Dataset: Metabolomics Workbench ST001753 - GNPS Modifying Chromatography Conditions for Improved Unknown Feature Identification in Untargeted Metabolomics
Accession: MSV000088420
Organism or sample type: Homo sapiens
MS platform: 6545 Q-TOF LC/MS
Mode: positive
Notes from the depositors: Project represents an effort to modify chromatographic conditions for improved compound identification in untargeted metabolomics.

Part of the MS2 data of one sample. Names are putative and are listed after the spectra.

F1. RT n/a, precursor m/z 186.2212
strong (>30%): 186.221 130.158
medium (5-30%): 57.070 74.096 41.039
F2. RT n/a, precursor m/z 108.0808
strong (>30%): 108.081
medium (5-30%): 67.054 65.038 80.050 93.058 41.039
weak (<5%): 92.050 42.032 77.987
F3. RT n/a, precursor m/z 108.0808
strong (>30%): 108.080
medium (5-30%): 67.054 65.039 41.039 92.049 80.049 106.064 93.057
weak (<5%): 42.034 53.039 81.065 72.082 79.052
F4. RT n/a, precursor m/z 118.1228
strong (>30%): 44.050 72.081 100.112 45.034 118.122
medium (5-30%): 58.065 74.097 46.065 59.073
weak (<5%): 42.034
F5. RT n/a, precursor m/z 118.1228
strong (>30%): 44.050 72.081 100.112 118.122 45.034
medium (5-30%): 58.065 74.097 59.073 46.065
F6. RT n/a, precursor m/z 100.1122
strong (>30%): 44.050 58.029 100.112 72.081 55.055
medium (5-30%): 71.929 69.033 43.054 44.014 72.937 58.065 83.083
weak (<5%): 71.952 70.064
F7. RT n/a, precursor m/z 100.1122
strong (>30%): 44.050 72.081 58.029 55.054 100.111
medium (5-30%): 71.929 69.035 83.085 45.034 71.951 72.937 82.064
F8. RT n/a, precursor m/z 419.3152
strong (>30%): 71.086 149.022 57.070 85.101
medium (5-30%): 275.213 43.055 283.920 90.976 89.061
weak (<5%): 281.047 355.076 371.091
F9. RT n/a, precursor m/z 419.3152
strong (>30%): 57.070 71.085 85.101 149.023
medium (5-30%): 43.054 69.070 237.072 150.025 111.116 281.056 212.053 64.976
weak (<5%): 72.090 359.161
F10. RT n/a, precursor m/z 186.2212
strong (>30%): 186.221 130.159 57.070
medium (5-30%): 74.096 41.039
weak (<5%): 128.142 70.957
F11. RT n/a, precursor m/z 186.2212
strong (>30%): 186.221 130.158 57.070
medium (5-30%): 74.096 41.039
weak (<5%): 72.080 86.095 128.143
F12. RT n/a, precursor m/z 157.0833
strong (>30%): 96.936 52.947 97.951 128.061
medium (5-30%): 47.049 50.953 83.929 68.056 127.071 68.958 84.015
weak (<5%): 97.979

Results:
F1 (186.2212): Ion formula C12H28N+; adduct and structure open. Likely class: Organonitrogen compounds.
F2 (108.0808): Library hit: 2,6-Dimethylpyridine; C7H9N; [M+H]+; Cc1cccc(C)n1. (Pyridines and derivatives)
F3 (108.0808): The precursor loses C2H3N (acetonitrile) to 67.054. Neutral formula C7H9N ([M+H]+); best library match 2,6-Dimethylpyridine, SMILES Cc1cccc(C)n1. Compound class: Pyridines and derivatives.
F4 (118.1228): Neutral losses: H2O (water) to 100.112, C4H11N (diethylamine) to 45.034. Level 2: N,N-Diethylethanolamine | C6H15NO | [M+H]+ | CCN(CC)CCO. Compound class: Organonitrogen compounds.
F5 (118.1228): Neutral losses: H2O (water) to 100.112. Level 2: N,N-Diethylethanolamine | C6H15NO | [M+H]+ | CCN(CC)CCO. Belongs to Organonitrogen compounds.
F6 (100.1122): Main product ions: 72.081 C4H10N+, 55.055 C4H7+, 44.050 C2H6N+, 43.054 C3H7+. Ion C6H14N+, likely [M+H]+ of C6H13N; structure open. Confidence 0.97.
Candidates for C6H13N [M+H]+, with the chance of each: CC1CCCCN1: 13% | Cyclohexylamine, NC1CCCCC1: 6% | 2,5-dimethylpyrrolidine, CC1CCC(C)N1: 3% | not listed: 78%
F7 (100.1122): Ion C6H14N+, likely [M+H]+ of C6H13N; structure open.
Candidates for C6H13N [M+H]+, with the chance of each: CC1CCCCN1: 13% | Cyclohexylamine, NC1CCCCC1: 6% | 2,5-dimethylpyrrolidine, CC1CCC(C)N1: 3% | not listed: 78%
F8 (419.3152): Bis(3,5,5-trimethylhexyl) phthalate, C26H42O4, [M+H]+, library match (level 2). SMILES CC(CCOC(=O)c1ccccc1C(=O)OCCC(C)CC(C)(C)C)CC(C)(C)C A positional isomer or stereoisomer could give the same spectrum.
F9 (419.3152): Main product ions: 85.101 C6H13+, 71.085 C5H11+, 57.070 C4H9+. Putatively Bis(3,5,5-trimethylhexyl) phthalate (C26H42O4, [M+H]+): CC(CCOC(=O)c1ccccc1C(=O)OCCC(C)CC(C)(C)C)CC(C)(C)C Alternative with the same formula: Diisononyl phthalate (CC(C)CCCCCCOC(=O)c1ccccc1C(=O)OCCCCCCC(C)C).
F10 (186.2212): Fragment formulas: 130.159 C8H20N+, 57.070 C4H9+. Ion formula C12H28N+; adduct and structure open. Likely class: Organonitrogen compounds. Confidence 1.00.
F11 (186.2212): Ion formula C12H28N+; adduct and structure open. Likely class: Organonitrogen compounds.
F12 (157.0833): Not annotated.
